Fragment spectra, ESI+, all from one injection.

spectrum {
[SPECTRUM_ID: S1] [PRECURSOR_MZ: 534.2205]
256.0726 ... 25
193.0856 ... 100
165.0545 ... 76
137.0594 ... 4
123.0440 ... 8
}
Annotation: Unassigned. Eluted at 640 s.

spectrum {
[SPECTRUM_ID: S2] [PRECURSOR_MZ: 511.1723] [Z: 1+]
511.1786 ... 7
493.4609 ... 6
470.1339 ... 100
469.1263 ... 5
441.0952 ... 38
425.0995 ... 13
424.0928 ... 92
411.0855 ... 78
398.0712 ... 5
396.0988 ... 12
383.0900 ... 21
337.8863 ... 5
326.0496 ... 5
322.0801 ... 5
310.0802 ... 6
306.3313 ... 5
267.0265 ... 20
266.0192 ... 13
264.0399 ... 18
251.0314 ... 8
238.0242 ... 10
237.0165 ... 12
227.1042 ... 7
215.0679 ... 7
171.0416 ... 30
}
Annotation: Unassigned. Eluted at 670 s.

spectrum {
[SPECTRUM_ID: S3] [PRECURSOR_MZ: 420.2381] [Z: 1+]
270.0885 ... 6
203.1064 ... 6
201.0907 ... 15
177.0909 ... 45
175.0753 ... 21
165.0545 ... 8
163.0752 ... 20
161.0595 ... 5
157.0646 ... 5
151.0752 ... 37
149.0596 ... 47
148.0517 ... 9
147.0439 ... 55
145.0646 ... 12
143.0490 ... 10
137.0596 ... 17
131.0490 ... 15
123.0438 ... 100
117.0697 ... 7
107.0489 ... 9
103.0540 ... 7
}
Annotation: The ion is C23H34NO6+. Estimated probability 1.00. Eluted at 638 s.

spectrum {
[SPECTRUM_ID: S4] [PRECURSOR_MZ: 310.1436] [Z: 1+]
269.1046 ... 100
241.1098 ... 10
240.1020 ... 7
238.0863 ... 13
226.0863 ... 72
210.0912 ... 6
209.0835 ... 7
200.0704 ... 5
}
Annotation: The ion is C19H20NO3+. Estimated probability 1.00. Eluted at 652 s.

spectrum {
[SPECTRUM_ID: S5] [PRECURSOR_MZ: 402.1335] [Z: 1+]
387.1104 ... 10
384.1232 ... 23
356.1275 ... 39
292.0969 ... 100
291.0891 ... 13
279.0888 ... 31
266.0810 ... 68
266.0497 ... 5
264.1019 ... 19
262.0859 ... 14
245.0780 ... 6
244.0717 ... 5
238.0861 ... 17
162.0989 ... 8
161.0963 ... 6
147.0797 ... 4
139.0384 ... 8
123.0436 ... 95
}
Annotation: The ion is C24H20NO5+. Estimated probability 0.98. Eluted at 656 s.

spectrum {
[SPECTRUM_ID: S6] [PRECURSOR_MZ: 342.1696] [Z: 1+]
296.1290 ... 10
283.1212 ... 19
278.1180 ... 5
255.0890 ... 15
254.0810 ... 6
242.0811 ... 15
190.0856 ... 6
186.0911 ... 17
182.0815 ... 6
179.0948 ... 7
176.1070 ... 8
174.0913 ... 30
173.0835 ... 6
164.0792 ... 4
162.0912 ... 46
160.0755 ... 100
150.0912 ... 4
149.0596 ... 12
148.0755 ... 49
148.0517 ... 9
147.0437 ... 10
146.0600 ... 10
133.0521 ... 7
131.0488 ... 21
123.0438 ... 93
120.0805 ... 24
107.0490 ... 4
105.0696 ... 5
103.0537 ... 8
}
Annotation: The ion is C20H24NO4+. Estimated probability 0.99. Eluted at 645 s.

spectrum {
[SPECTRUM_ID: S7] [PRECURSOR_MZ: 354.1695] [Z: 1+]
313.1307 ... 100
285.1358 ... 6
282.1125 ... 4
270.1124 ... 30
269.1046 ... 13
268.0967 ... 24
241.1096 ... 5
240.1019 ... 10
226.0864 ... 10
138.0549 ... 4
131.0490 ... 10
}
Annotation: Fragments: 282.1125 C17H16NO3+, 270.1124 C16H16NO3+, 268.0967 C16H14NO3+, 240.1019 C15H14NO2+, 226.0864 C14H12NO2+, 131.0490 C9H7O+. Tentative composition C21H24NO4+. Estimated probability 0.78. Eluted at 655 s.

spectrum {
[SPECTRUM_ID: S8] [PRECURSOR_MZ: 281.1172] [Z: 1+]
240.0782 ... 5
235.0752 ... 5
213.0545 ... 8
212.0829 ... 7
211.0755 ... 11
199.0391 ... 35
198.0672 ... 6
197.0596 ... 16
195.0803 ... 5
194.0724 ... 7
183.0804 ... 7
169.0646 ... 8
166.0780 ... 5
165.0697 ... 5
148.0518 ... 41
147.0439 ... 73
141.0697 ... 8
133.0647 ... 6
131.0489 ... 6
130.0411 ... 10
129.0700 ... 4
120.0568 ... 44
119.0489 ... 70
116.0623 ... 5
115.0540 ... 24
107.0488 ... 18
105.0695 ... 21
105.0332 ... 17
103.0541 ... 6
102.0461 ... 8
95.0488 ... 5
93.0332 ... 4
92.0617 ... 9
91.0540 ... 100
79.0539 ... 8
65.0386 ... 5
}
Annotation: The ion is C18H17O3+. Estimated probability 0.99. Eluted at 667 s.

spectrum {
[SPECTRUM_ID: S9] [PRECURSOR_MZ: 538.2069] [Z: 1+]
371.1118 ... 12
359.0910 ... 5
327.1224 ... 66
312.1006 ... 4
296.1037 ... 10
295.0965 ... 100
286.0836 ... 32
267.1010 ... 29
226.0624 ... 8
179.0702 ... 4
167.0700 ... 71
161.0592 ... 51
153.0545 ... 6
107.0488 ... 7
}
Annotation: The ion is best explained as C29H32NO9+. Eluted at 663 s.

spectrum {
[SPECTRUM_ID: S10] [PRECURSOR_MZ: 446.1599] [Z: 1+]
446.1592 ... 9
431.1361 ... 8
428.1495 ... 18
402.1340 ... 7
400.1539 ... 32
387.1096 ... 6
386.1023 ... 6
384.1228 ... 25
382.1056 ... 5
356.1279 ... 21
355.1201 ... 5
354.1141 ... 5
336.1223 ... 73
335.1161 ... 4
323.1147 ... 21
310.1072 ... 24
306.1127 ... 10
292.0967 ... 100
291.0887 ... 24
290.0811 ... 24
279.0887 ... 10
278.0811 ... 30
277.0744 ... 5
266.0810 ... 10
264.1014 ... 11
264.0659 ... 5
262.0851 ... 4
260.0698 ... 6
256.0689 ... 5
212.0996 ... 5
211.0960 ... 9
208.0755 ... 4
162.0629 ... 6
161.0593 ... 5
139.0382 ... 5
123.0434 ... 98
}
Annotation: The ion is C26H24NO6+. Estimated probability 1.00. Eluted at 673 s.

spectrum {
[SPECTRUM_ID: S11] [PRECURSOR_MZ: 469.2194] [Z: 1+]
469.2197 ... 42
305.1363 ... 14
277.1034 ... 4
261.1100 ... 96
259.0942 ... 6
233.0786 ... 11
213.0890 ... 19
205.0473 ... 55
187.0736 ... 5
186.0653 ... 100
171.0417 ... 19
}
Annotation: Not annotated. Eluted at 673 s.

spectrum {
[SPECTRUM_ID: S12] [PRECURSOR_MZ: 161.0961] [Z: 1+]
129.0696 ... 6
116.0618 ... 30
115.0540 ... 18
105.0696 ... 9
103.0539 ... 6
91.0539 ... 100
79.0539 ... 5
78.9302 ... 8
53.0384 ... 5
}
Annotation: Fragments: 129.0696 C10H9+, 115.0540 C9H7+, 105.0696 C8H9+, 91.0539 C7H7+. The ion is C11H13O+. Estimated probability 1.00. Eluted at 638 s.

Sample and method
Organism: Piper
Acquired on: Orbitrap ID-X
Preparation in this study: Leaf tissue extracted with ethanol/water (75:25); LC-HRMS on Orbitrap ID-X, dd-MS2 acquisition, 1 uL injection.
Material: leaf
Extract: ethanol/water 75:25
Method: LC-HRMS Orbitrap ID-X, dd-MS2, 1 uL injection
Dataset: Piper Plants LC-HRMS Screening
